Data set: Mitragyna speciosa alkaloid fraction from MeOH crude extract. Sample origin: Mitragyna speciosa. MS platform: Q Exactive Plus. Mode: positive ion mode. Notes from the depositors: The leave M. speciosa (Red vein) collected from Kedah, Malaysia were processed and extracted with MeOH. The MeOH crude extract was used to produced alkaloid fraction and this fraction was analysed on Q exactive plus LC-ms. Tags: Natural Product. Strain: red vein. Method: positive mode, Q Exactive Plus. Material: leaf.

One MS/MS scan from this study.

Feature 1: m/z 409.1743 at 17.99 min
ABUNDANT, >20%: 377.1492 [C22H21N2O4+ (loss of CH4O)] 409.1757 [precursor]. LESS ABUNDANT, 5-20%: 321.1597 [C20H21N2O2+ (loss of C3H4O3)] 349.1541 [C21H21N2O3+ (loss of C2H4O2)] 378.1522. LOW ABUNDANCE, <5%: 174.0913 [C11H12NO+] 215.0822 [C12H11N2O2+] 243.1127 [C14H15N2O2+] 281.1281 291.1141 [C18H15N2O2+] 295.1446 [C18H19N2O2+] 300.1249 [C17H18NO4+] 304.1200 306.1361 317.1292 [C20H17N2O2+ (loss of C3H8O3)] 319.1436 [C20H19N2O2+ (loss of C3H6O3)] 320.1463 321.1223 [C19H17N2O3+ (loss of C4H8O2)] 322.1629 334.1299 [C20H18N2O3+•] 335.1378 [C20H19N2O3+ (loss of C3H6O2)] 347.1031 [C20H15N2O4+ (loss of C3H10O)] 350.1581 359.1383 [C22H19N2O3+ (loss of CH6O2)] 361.1189 [C21H17N2O4+ (loss of C2H8O)] 362.1262 [C21H18N2O4+•] 363.1313 391.1634 [C23H23N2O4+ (loss of H2O)].

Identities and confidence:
1 (409.1743): Ion C23H25N2O5+, likely [M+H]+ of C23H24N2O5; structure open.
